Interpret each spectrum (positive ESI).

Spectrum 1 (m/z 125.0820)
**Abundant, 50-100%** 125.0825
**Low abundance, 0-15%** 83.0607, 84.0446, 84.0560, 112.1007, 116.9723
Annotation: Fragments: 84.0560 C3H6N3+, 83.0607 C4H7N2+. The ion is C5H9N4+. Retention time: 11.0 min.

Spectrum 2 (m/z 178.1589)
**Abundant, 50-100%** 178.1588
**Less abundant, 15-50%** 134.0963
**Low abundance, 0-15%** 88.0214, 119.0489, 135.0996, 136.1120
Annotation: Ion C12H20N+, likely [M+H]+ of C12H19N; structure open. Retention time: 11.7 min.
Chance of each structure: CCCC=CC=CC1=NCCCC1 as [M+H]+ (in silico) 9%; 1,2,4,6-tetramethyl-3-propan-2-ylpyridin-1-ium, Cc1cc(C)[n+](C)c(C)c1C(C)C as [M]+ 4%; other 87%

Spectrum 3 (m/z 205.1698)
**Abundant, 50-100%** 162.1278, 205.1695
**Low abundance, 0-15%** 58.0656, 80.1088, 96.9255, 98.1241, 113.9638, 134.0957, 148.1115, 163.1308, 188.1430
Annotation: Ion C13H21N2+, likely [M+H]+ of C13H20N2; structure open. Retention time: 11.7 min.
Chance of each structure for C13H20N2 [M+H]+: 1-(3,5-dimethylphenyl)-1,4-diazepane, Cc1cc(C)cc(N2CCCNCC2)c1 9%; 1-(2,6-dimethylphenyl)-1,4-diazepane, Cc1cccc(C)c1N1CCCNCC1 5%; 1-(3,4-dimethylphenyl)-1,4-diazepane, Cc1ccc(N2CCCNCC2)cc1C 5%; other 81%

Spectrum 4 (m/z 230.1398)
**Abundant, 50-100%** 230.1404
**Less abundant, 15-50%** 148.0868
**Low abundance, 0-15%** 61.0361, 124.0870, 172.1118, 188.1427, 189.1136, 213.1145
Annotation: Peaks explained: 213.1145 C12H13N4+, 189.1136 C10H13N4+, 148.0868 C8H10N3+, 124.0870 C6H10N3+. The ion is C12H16N5+. Class: Diazines. Retention time: 11.8 min.

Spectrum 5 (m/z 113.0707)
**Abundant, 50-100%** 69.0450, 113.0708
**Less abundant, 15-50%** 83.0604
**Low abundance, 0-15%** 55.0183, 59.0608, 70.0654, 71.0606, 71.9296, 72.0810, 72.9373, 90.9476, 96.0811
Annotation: Ion C5H9N2O+, likely [M+H]+ of C5H8N2O; structure open. Retention time: 11.8 min.
Chance of each structure for C5H8N2O [M+H]+: OCCn1ccnc1 18%; other 82%

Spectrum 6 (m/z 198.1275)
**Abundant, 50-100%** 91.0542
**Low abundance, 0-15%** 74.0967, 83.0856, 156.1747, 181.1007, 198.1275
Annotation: The ion is C14H16N+. Class: Benzene and substituted derivatives. Retention time: 11.8 min.

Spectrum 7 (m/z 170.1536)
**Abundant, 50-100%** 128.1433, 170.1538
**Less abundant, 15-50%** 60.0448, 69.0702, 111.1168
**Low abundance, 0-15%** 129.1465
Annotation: Fragments: 128.1433 C8H18N+, 69.0702 C5H9+, 60.0448 C2H6NO+. The ion is C10H20NO+. Retention time: 11.8 min.

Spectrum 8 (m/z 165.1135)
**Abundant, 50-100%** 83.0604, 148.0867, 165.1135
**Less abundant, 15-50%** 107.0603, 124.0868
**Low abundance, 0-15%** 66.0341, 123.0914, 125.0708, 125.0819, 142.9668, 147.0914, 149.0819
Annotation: The ion is C8H13N4+. Retention time: 11.8 min.

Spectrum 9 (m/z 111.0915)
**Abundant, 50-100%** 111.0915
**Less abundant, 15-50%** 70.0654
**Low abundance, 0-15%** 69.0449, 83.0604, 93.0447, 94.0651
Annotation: Assigned ions: 83.0604 C4H7N2+, 70.0654 C4H8N+, 69.0449 C3H5N2+. The ion is C6H11N2+. Retention time: 11.8 min.

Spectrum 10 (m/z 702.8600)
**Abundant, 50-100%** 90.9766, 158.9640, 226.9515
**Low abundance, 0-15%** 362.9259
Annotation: No confident match or formula. Retention time: 11.8 min.

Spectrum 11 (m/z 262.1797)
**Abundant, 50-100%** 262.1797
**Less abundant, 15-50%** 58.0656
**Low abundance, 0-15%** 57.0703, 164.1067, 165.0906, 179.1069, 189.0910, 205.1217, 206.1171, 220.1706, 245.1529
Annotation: Assigned ions: 189.0910 C12H13O2+, 58.0656 C3H8N+, 57.0703 C4H9+. The ion is C16H24NO2+. Retention time: 11.8 min.

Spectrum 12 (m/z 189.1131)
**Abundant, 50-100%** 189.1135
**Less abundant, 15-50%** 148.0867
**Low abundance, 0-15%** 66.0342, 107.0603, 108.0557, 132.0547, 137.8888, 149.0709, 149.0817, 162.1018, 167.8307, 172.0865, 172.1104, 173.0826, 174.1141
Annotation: The ion is C10H13N4+. May be an in-source fragment. Retention time: 11.8 min.

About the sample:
Organism: Rattus
Acquired on: Q Exactive
Preparation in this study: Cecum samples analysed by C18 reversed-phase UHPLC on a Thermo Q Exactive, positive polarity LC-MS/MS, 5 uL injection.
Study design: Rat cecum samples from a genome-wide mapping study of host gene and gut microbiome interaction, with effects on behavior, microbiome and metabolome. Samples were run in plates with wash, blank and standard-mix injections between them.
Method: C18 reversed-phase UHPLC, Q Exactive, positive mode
Material: cecum
Data set: SEED - Rat Cecum
Tags: SEED, CMI, rat, cecum
